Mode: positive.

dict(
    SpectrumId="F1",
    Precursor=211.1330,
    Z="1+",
    ions=[(83.049,999,"C5H7O+ loss of C7H12O2"),(155.070,373,"C8H11O3+ loss of C4H8"),(109.065,283,"C7H9O+ loss of C5H10O2"),(137.060,229,"C8H9O2+ loss of C4H10O"),(211.131,142,"C12H19O3+ (precursor)"),(193.123,132,"C12H17O2+ loss of H2O"),(165.128,105,"C11H17O+ loss of CH2O2"),(81.070,88,"C6H9+ loss of C6H10O3"),(133.101,71,"C10H13+ loss of C2H6O3"),(151.112,67,"C10H15O+ loss of C2H4O2"),(93.070,53,"C7H9+ loss of C5H10O3"),(169.123,49,"C10H17O2+ loss of C2H2O"),(175.148,48),(127.076,43,"C7H11O2+ loss of C5H8O"),(99.044,37),(85.065,34),(179.107,33),(107.086,28),(119.086,28),(147.117,26),(109.101,23),(95.086,22)]
)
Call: Ion formula C12H19O3+; adduct and structure open. Confidence 1.00. Eluted at 7.7 min.

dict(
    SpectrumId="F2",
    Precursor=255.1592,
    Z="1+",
    ions=[(255.158,999,"C14H23O4+ (precursor)"),(209.154,800,"C13H21O2+ loss of CH2O2"),(223.134,689,"C13H19O3+ loss of CH4O"),(163.112,607,"C11H15O+ loss of C3H8O3"),(149.096,553,"C10H13O+ loss of C4H10O3"),(237.149,441,"C14H21O3+ loss of H2O"),(191.107,433,"C12H15O2+ loss of C2H8O2"),(119.086,398,"C9H11+ loss of C5H12O4"),(137.096,388,"C9H13O+ loss of C5H10O3"),(121.101,375,"C9H13+ loss of C5H10O4"),(107.086,358,"C8H11+ loss of C6H12O4"),(177.128,356,"C12H17O+ loss of C2H6O3"),(191.143,342,"C13H19O+ loss of CH2O2 + H2O"),(145.102,340,"C11H13+ loss of C3H10O4"),(175.149,337,"C13H19+ loss of CH4O4"),(109.101,328,"C8H13+ loss of C6H10O4"),(105.070,320,"C8H9+ loss of C6H14O4"),(131.085,291,"C10H11+ loss of C4H12O4"),(179.107,287,"C11H15O2+ loss of C3H8O2"),(135.080,286,"C9H11O+ loss of C5H12O3"),(205.123,284,"C13H17O2+ loss of CH6O2"),(123.080,265,"C8H11O+ loss of C6H12O3")]
)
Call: Ion formula C14H23O4+; adduct and structure open. Confidence 0.99. Eluted at 7.7 min.

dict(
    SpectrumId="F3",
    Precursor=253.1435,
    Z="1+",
    ions=[(235.133,999,"C14H19O3+ loss of H2O"),(217.123,656,"C14H17O2+ loss of 2 H2O"),(175.112,501,"C12H15O+ loss of C2H6O3"),(193.123,366,"C12H17O2+ loss of C2H4O2"),(123.081,301,"C8H11O+ loss of C6H10O3"),(177.091,290,"C11H13O2+ loss of C3H8O2"),(135.081,264,"C9H11O+ loss of C5H10O3"),(147.117,247,"C11H15+ loss of C3H6O4"),(253.143,236,"C14H21O4+ (precursor)"),(133.101,231,"C10H13+ loss of C4H8O4"),(107.086,228,"C8H11+ loss of C6H10O4"),(195.102,220,"C11H15O3+ loss of C3H6O"),(99.044,176,"C5H7O2+ loss of C9H14O2"),(159.081,78,"C11H11O+ loss of C3H10O3"),(189.128,75,"C13H17O+ loss of CH2O2 + H2O"),(95.086,75,"C7H11+ loss of C7H10O4"),(121.101,72,"C9H13+ loss of C5H8O4"),(157.101,69,"C12H13+ loss of C2H8O4"),(109.065,68,"C7H9O+ loss of C7H12O3"),(149.096,68,"C10H13O+ loss of C4H8O3"),(193.086,61,"C11H13O3+ loss of C3H8O"),(119.086,53,"C9H11+ loss of C5H10O4")]
)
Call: Ion C14H21O4+, likely [M+H]+ of C14H20O4; structure open. Confidence 0.84. Eluted at 7.8 min.

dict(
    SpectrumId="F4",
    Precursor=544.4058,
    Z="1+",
    ions=[(103.076,999,"C5H11O2+"),(117.091,640,"C6H13O2+"),(161.118,541,"C8H17O3+"),(219.159,245,"C11H23O4+"),(175.133,242,"C9H19O3+"),(89.060,190,"C4H9O2+"),(131.070,179,"C6H11O3+"),(447.348,135),(101.060,117,"C5H9O2+"),(115.076,117,"C6H11O2+"),(140.069,62),(233.176,61,"C12H25O4+"),(197.081,48,"C10H13O4+"),(117.055,46,"C5H9O3+"),(133.086,42,"C6H13O3+"),(177.112,40,"C8H17O4+"),(277.199,36),(83.086,35),(244.267,32),(143.121,31),(224.774,29),(453.829,29)]
)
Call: Ion C26H58NO10+, likely [M+NH4]+ of C26H54O10; structure open. Confidence 0.95. Eluted at 7.8 min.
Chance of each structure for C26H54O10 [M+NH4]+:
  CC(O)COC(C)COC(C)COC(C)COC(C)COC(C)COC(C)COC(C)COCCO (in silico), p=0.13
  CC(CO)OCC(C)OCC(C)OCC(C)OCC(C)OCC(C)OCC(C)OCC(C)OCCO (in silico), p=0.08
  none of these, p=0.79

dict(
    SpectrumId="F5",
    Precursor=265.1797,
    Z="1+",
    ions=[(265.180,999,"C16H25O3+ (precursor)"),(187.148,579,"C14H19+ loss of C2H6O3"),(205.159,314,"C14H21O+ loss of C2H4O2"),(145.101,302,"C11H13+ loss of C5H12O3"),(131.086,200,"C10H11+ loss of C6H14O3"),(133.101,148,"C10H13+ loss of C6H12O3"),(215.144,135,"C15H19O+ loss of CH6O2"),(105.070,129,"C8H9+ loss of C8H16O3"),(107.086,124,"C8H11+ loss of C8H14O3"),(233.154,115,"C15H21O2+ loss of CH4O"),(119.086,105,"C9H11+ loss of C7H14O3"),(81.070,84,"C6H9+ loss of C10H16O3"),(147.117,81,"C11H15+ loss of C5H10O3"),(95.086,77,"C7H11+ loss of C9H14O3"),(247.169,62,"C16H23O2+ loss of H2O"),(173.096,61),(189.128,60,"C13H17O+ loss of C3H8O2"),(93.070,60,"C7H9+ loss of C9H16O3"),(159.117,57,"C12H15+ loss of C4H10O3"),(135.081,57,"C9H11O+ loss of C7H14O2"),(121.101,54,"C9H13+ loss of C7H12O3"),(177.164,52,"C13H21+ loss of C3H4O3")]
)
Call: Ion formula C16H25O3+; adduct and structure open. Confidence 1.00. Eluted at 7.8 min.

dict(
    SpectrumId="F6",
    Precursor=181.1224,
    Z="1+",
    ions=[(181.122,999,"C11H17O2+ (precursor)"),(135.117,218,"C10H15+ loss of CH2O2"),(163.112,192,"C11H15O+ loss of H2O"),(107.086,104,"C8H11+ loss of C3H6O2"),(121.101,77,"C9H13+ loss of C2H4O2"),(123.081,54,"C8H11O+ loss of C3H6O"),(95.086,54,"C7H11+ loss of C4H6O2"),(145.101,53,"C11H13+ loss of 2 H2O"),(93.070,42,"C7H9+ loss of C4H8O2"),(139.075,39,"C8H11O2+ loss of C3H6"),(125.060,22,"C7H9O2+ loss of C4H8"),(81.070,21,"C6H9+ loss of C5H8O2"),(119.086,15,"C9H11+ loss of C2H6O2"),(79.054,13,"C6H7+ loss of C5H10O2"),(153.128,12,"C10H17O+ loss of CO"),(121.065,12,"C8H9O+ loss of C3H8O"),(109.101,11,"C8H13+ loss of C3H4O2"),(137.133,8,"C10H17+ loss of CO2"),(91.054,7,"C7H7+ loss of C4H10O2"),(140.068,7),(105.070,7,"C8H9+ loss of C3H8O2"),(97.065,6,"C6H9O+ loss of C5H8O")]
)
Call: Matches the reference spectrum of Dihydroactinidiolide. Formula C11H16O2, ion [M+H]+, structure CC1(C)CCCC2(C)OC(=O)C=C12. Regioisomers cannot be ruled out by MS2. Class: Organoheterocyclic compounds > Benzofurans. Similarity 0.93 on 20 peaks. Eluted at 7.8 min.

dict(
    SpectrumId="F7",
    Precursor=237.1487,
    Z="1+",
    ions=[(219.138,999,"C14H19O2+ loss of H2O"),(173.133,543,"C13H17+ loss of CH2O2 + H2O"),(237.148,165,"C14H21O3+ (precursor)"),(191.143,131,"C13H19O+ loss of CH2O2"),(145.101,129,"C11H13+ loss of C3H8O3"),(131.086,103,"C10H11+ loss of C4H10O3"),(133.101,99,"C10H13+ loss of C4H8O3"),(119.086,73,"C9H11+ loss of C5H10O3"),(109.101,73,"C8H13+ loss of C6H8O3"),(149.060,59,"C9H9O2+ loss of C5H12O"),(159.117,59,"C12H15+ loss of C2H6O3"),(107.086,59,"C8H11+ loss of C6H10O3"),(121.101,57,"C9H13+ loss of C5H8O3"),(177.128,56,"C12H17O+ loss of C2H4O2"),(219.174,51),(179.107,48,"C11H15O2+ loss of C3H6O"),(105.070,45,"C8H9+ loss of C6H12O3"),(95.086,41,"C7H11+ loss of C7H10O3"),(201.127,36),(135.117,35),(149.096,34),(161.096,34)]
)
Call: Ion C14H21O3+, likely [M+H]+ of C14H20O3; structure open. Confidence 0.96. Eluted at 7.8 min.

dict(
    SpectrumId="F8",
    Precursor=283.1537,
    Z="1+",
    ions=[(125.096,999,"C8H13O+ loss of C7H10O4"),(223.133,752,"C13H19O3+ loss of C2H4O2"),(181.122,431,"C11H17O2+ loss of C4H6O3"),(107.086,425,"C8H11+ loss of C7H12O5"),(149.060,272,"C9H9O2+ loss of C6H14O3"),(141.055,241,"C7H9O3+ loss of C8H14O2"),(205.123,238,"C13H17O2+ loss of C2H6O3"),(85.029,187,"C4H5O2+ loss of C11H18O3"),(83.086,180,"C6H11+"),(139.075,153,"C8H11O2+ loss of C7H12O3"),(145.101,125,"C11H13+ loss of C4H10O5"),(187.112,103,"C13H15O+ loss of C2H8O4"),(139.112,87,"C9H15O+ loss of C6H8O4"),(165.091,75,"C10H13O2+ loss of C5H10O3"),(83.049,46,"C5H7O+"),(121.101,46,"C9H13+ loss of C6H10O5"),(163.112,32),(283.154,30,"C15H23O5+ (precursor)"),(97.028,28),(99.044,27),(81.070,26),(123.081,25)]
)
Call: Ion formula C15H23O5+; adduct and structure open. Confidence 1.00. Eluted at 7.9 min.

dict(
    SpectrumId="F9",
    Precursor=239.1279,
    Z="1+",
    ions=[(179.107,999,"C11H15O2+ loss of C2H4O2"),(137.060,196,"C8H9O2+ loss of C5H10O2"),(221.154,155),(207.138,139),(239.127,115,"C13H19O4+ (precursor)"),(133.101,87,"C10H13+ loss of C3H6O4"),(193.159,83),(119.086,83,"C9H11+ loss of C4H8O4"),(161.096,71,"C11H13O+ loss of C2H6O3"),(123.080,67,"C8H11O+ loss of C5H8O3"),(175.149,66),(95.049,65,"C6H7O+ loss of C7H12O3"),(151.076,65,"C9H11O2+ loss of C4H8O2"),(109.101,63,"C8H13+ loss of C5H6O4"),(165.091,59,"C10H13O2+ loss of C3H6O2"),(161.133,57,"C12H17+ loss of CH2O4"),(193.122,56,"C12H17O2+ loss of CH2O2"),(121.101,55,"C9H13+ loss of C4H6O4"),(207.103,55,"C12H15O3+ loss of CH4O"),(95.086,50,"C7H11+ loss of C6H8O4"),(135.117,50,"C10H15+ loss of C3H4O4"),(203.143,47)]
)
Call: Ion C13H19O4+, likely [M+H]+ of C13H18O4; structure open. Confidence 0.93. Eluted at 8.0 min.

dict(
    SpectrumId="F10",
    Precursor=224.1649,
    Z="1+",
    ions=[(224.165,999,"C13H22NO2+ (precursor)"),(206.154,632,"C13H20NO+ loss of H2O"),(164.107,212,"C10H14NO+ loss of C3H8O"),(155.975,49),(178.123,41,"C11H16NO+ loss of C2H6O"),(200.973,32),(152.107,32,"C9H14NO+ loss of C4H8O"),(163.100,27),(177.957,27),(113.964,26),(159.969,25),(150.091,24),(141.959,20),(136.076,19),(150.026,18),(124.076,16),(107.086,15),(156.983,13),(149.023,13),(180.139,12),(148.076,12),(131.974,10)]
)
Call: Ion C13H22NO2+, likely [M+H]+ of C13H21NO2; structure open. Confidence 0.87. Eluted at 8.0 min.

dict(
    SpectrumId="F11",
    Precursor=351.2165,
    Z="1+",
    ions=[(215.144,999,"C15H19O+ loss of C5H12O4"),(235.133,978,"C14H19O3+ loss of C6H12O2"),(351.216,943,"C20H31O5+ (precursor)"),(233.154,462,"C15H21O2+ loss of C5H10O3"),(203.143,318,"C14H19O+ loss of C6H12O4"),(161.096,179,"C11H13O+ loss of C9H18O4"),(315.195,145,"C20H27O3+ loss of 2 H2O"),(149.096,117,"C10H13O+"),(333.206,113,"C20H29O4+ loss of H2O"),(173.097,73,"C12H13O+ loss of C8H18O4"),(175.112,68,"C12H15O+ loss of C8H16O4"),(207.139,67,"C13H19O2+ loss of C7H12O3"),(189.127,66,"C13H17O+ loss of C7H14O4"),(123.081,65,"C8H11O+"),(119.086,63,"C9H11+"),(333.168,62),(255.174,60,"C18H23O+ loss of C2H8O4"),(253.159,60,"C18H21O+ loss of C2H10O4"),(121.101,57,"C9H13+"),(217.122,56,"C14H17O2+ loss of C6H14O3"),(319.153,55),(273.186,55,"C18H25O2+ loss of C2H6O3")]
)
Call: Ion formula C20H31O5+; adduct and structure open. Confidence 1.00. Eluted at 8.0 min.

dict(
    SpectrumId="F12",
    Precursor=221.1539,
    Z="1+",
    ions=[(221.154,999,"C14H21O2+ (precursor)"),(203.143,353,"C14H19O+ loss of H2O"),(161.133,152,"C12H17+ loss of C2H4O2"),(179.143,135,"C12H19O+ loss of C2H2O"),(159.117,119,"C12H15+ loss of C2H6O2"),(133.101,59,"C10H13+ loss of C4H8O2"),(105.070,53,"C8H9+ loss of C6H12O2"),(119.086,46,"C9H11+ loss of C5H10O2"),(175.148,38,"C13H19+ loss of CH2O2"),(161.096,34,"C11H13O+ loss of C3H8O"),(185.133,30,"C14H17+ loss of 2 H2O"),(157.101,23,"C12H13+ loss of C2H8O2"),(95.086,22,"C7H11+ loss of C7H10O2"),(81.070,22,"C6H9+ loss of C8H12O2"),(93.070,21,"C7H9+ loss of C7H12O2"),(177.127,20,"C12H17O+ loss of C2H4O"),(107.086,20,"C8H11+ loss of C6H10O2"),(113.096,19,"C7H13O+ loss of C7H8O"),(163.112,19,"C11H15O+ loss of C3H6O"),(121.101,18,"C9H13+ loss of C5H8O2"),(90.977,18),(145.101,18,"C11H13+ loss of C3H8O2")]
)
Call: Ion formula C14H21O2+; adduct and structure open. Confidence 0.99. Eluted at 8.2 min.

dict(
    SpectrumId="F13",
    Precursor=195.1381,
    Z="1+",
    ions=[(93.070,999,"C7H9+ loss of C5H10O2"),(195.139,914,"C12H19O2+ (precursor)"),(121.101,793,"C9H13+ loss of C3H6O2"),(136.048,652),(107.086,648,"C8H11+ loss of C4H8O2"),(135.117,626,"C10H15+ loss of C2H4O2"),(149.097,526,"C10H13O+ loss of C2H6O"),(177.091,446),(137.096,366,"C9H13O+ loss of C3H6O"),(177.128,363,"C12H17O+ loss of H2O"),(149.133,322,"C11H17+ loss of CH2O2"),(85.065,322,"C5H9O+ loss of C7H10O"),(139.075,314,"C8H11O2+ loss of C4H8"),(135.081,294,"C9H11O+ loss of C3H8O"),(81.070,245,"C6H9+ loss of C6H10O2"),(79.054,243,"C6H7+ loss of C6H12O2"),(135.044,242),(95.086,232,"C7H11+ loss of C5H8O2"),(111.081,214,"C7H11O+ loss of C5H8O"),(119.086,196,"C9H11+ loss of C3H8O2"),(153.091,195,"C9H13O2+ loss of C3H6"),(159.117,191,"C12H15+ loss of 2 H2O")]
)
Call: Ion formula C12H19O2+; adduct and structure open. Confidence 1.00. Eluted at 8.2 min.

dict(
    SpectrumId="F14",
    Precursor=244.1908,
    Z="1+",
    ions=[(212.165,999,"C12H22NO2+ loss of CH4O"),(213.113,368),(107.086,257,"C8H11+ loss of C5H15NO3"),(149.133,254,"C11H17+ loss of C2H9NO3"),(149.096,226,"C10H13O+ loss of C3H13NO2"),(227.128,223),(167.107,206,"C10H15O2+ loss of C3H11NO"),(166.159,201,"C11H20N+ loss of C2H6O3"),(123.081,200,"C8H11O+ loss of C5H15NO2"),(151.112,198,"C10H15O+ loss of C3H11NO2"),(195.102,160),(167.143,134,"C11H19O+ loss of C2H7NO2"),(121.101,98,"C9H13+ loss of C4H13NO3"),(109.101,90,"C8H13+ loss of C5H13NO3"),(93.070,82,"C7H9+ loss of C6H17NO3"),(81.070,72,"C6H9+ loss of C7H17NO3"),(83.086,71,"C6H11+ loss of C7H15NO3"),(159.117,54,"C12H15+ loss of CH11NO3"),(177.091,53),(184.170,53,"C11H22NO+ loss of C2H4O2"),(95.086,39),(111.081,36)]
)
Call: Ion formula C13H26NO3+; adduct and structure open. Confidence 1.00. Eluted at 8.3 min.

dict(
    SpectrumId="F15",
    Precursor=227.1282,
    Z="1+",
    ions=[(107.086,999,"C8H11+ loss of C4H8O4"),(149.096,867,"C10H13O+ loss of C2H6O3"),(123.081,538,"C8H11O+ loss of C4H8O3"),(167.107,478,"C10H15O2+ loss of C2H4O2"),(151.112,425,"C10H15O+ loss of C2H4O3"),(109.101,305,"C8H13+ loss of C4H6O4"),(121.101,304,"C9H13+ loss of C3H6O4"),(195.102,181,"C11H15O3+ loss of CH4O"),(177.091,172,"C11H13O2+ loss of CH6O2"),(213.112,162,"C11H17O4+ loss of CH2"),(93.070,94,"C7H9+ loss of C5H10O4"),(133.101,85,"C10H13+ loss of C2H6O4"),(109.065,82,"C7H9O+ loss of C5H10O3"),(81.070,62,"C6H9+ loss of C6H10O4"),(123.117,58,"C9H15+ loss of C3H4O4"),(153.091,57,"C9H13O2+ loss of C3H6O2"),(105.070,38),(95.049,37),(79.054,32),(181.122,28),(91.054,26),(131.086,25)]
)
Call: Ion formula C12H19O4+; adduct and structure open. Confidence 1.00. Eluted at 8.3 min.

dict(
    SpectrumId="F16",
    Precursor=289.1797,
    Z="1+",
    ions=[(271.169,999,"C18H23O2+ loss of H2O"),(151.076,748,"C9H11O2+ loss of C9H14O"),(289.179,479,"C18H25O3+ (precursor)"),(85.029,375,"C4H5O2+"),(133.101,239,"C10H13+ loss of C8H12O3"),(191.107,206,"C12H15O2+ loss of C6H10O"),(187.148,156,"C14H19+ loss of C4H6O3"),(125.060,142,"C7H9O2+ loss of C11H16O"),(171.117,133,"C13H15+ loss of C5H10O3"),(145.101,133,"C11H13+ loss of C7H12O3"),(165.091,132,"C10H13O2+ loss of C8H12O"),(177.091,123,"C11H13O2+ loss of C7H12O"),(213.128,112,"C15H17O+ loss of C3H8O2"),(109.065,96,"C7H9O+ loss of C11H16O2"),(121.101,79,"C9H13+ loss of C9H12O3"),(185.133,65,"C14H17+ loss of C4H8O3"),(229.122,65,"C15H17O2+ loss of C3H8O"),(90.977,63),(105.070,58,"C8H9+ loss of C10H16O3"),(123.081,56,"C8H11O+ loss of C10H14O2"),(163.076,53,"C10H11O2+ loss of C8H14O"),(229.158,53)]
)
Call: Ion formula C18H25O3+; adduct and structure open. Confidence 1.00. Eluted at 8.3 min.

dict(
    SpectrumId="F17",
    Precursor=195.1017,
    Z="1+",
    ions=[(195.102,999,"C11H15O3+ (precursor)"),(107.086,493,"C8H11+ loss of C3H4O3"),(121.101,267,"C9H13+ loss of C2H2O3"),(139.039,253,"C7H7O3+ loss of C4H8"),(123.080,178,"C8H11O+ loss of C3H4O2"),(149.096,177,"C10H13O+ loss of CH2O2"),(139.076,175,"C8H11O2+ loss of C3H4O"),(135.117,160),(109.101,141,"C8H13+ loss of C3H2O3"),(159.117,139),(93.070,135,"C7H9+ loss of C4H6O3"),(177.128,115),(135.081,112,"C9H11O+ loss of C2H4O2"),(83.086,110,"C6H11+ loss of C5H4O3"),(177.164,108),(95.086,106,"C7H11+ loss of C4H4O3"),(137.096,100,"C9H13O+ loss of C2H2O2"),(111.081,97,"C7H11O+ loss of C4H4O2"),(111.044,93,"C6H7O2+ loss of C5H8O"),(81.070,82,"C6H9+ loss of C5H6O3"),(121.065,81,"C8H9O+ loss of C3H6O2"),(136.048,75)]
)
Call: Ion formula C11H15O3+; adduct and structure open. Confidence 1.00. Possibly an in-source product of F14. Eluted at 8.3 min.

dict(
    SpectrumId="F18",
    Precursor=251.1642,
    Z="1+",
    ions=[(251.164,999,"C15H23O3+ (precursor)"),(175.112,268,"C12H15O+ loss of C3H8O2"),(205.159,216,"C14H21O+ loss of CH2O2"),(147.117,192,"C11H15+ loss of C4H8O3"),(215.143,132,"C15H19O+ loss of 2 H2O"),(233.154,108,"C15H21O2+ loss of H2O"),(157.101,99,"C12H13+ loss of C3H10O3"),(197.133,92,"C15H17+ loss of 3 H2O"),(187.148,64,"C14H19+ loss of CH2O2 + H2O"),(145.101,50,"C11H13+ loss of C4H10O3"),(163.112,36,"C11H15O+ loss of C4H8O2"),(105.070,29,"C8H9+ loss of C7H14O3"),(173.133,21,"C13H17+ loss of C2H6O3"),(119.086,18,"C9H11+ loss of C6H12O3"),(191.143,17,"C13H19O+ loss of C2H4O2"),(149.096,16,"C10H13O+ loss of C5H10O2"),(189.164,14,"C14H21+ loss of CH2O3"),(155.086,12,"C12H11+ loss of C3H12O3"),(131.086,11,"C10H11+ loss of C5H12O3"),(123.081,11,"C8H11O+ loss of C7H12O2"),(191.107,10),(159.117,9)]
)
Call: Ion C15H23O3+, likely [M+H]+ of C15H22O3; structure open. Confidence 0.93. Eluted at 8.3 min.

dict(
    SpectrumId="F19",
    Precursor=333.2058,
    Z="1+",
    ions=[(333.205,999,"C20H29O4+ (precursor)"),(315.196,262,"C20H27O3+ loss of H2O"),(287.200,110,"C19H27O2+ loss of CH2O2"),(269.191,78,"C19H25O+ loss of CH2O2 + H2O"),(315.159,76),(107.086,68,"C8H11+"),(173.133,60,"C13H17+ loss of C7H12O4"),(297.185,60,"C20H25O2+ loss of 2 H2O"),(121.101,59,"C9H13+"),(215.144,59,"C15H19O+ loss of C5H10O3"),(109.101,57,"C8H13+"),(157.101,55,"C12H13+ loss of C8H16O4"),(81.070,55,"C6H9+"),(93.070,54,"C7H9+"),(133.101,52,"C10H13+"),(187.112,51,"C13H15O+ loss of C7H14O3"),(227.144,49,"C16H19O+ loss of C4H10O3"),(159.117,48,"C12H15+ loss of C8H14O4"),(199.148,48,"C15H19+ loss of C5H10O4"),(287.167,37),(165.091,31,"C10H13O2+ loss of C10H16O2"),(135.080,31,"C9H11O+ loss of C11H18O3")]
)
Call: Ion formula C20H29O4+; adduct and structure open. Confidence 0.99. Eluted at 8.3 min.

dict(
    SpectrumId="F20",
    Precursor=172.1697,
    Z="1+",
    ions=[(172.170,999,"C10H22NO+ (precursor)"),(116.107,185,"C6H14NO+ loss of C4H8"),(130.159,180,"C8H20N+ loss of C2H2O"),(148.977,42),(130.966,18),(125.961,13),(107.951,9),(87.044,5)]
)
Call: Ion C10H22NO+, likely [M+H]+ of C10H21NO; structure open. Class: Carboxylic acids and derivatives. Confidence 0.97. Eluted at 8.3 min.
Chance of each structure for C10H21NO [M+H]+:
  N,N-Dibutylacetamide, CCCCN(CCCC)C(C)=O, p=0.17
  none of these, p=0.83

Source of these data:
Organism or sample type: Pseudo-nitzschia delicatissima
Acquired on: Q-Exactive
Preparation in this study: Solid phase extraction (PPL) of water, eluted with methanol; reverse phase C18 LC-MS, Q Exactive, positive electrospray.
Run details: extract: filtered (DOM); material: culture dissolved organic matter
Title: Pseudonitzschia Metabolomes
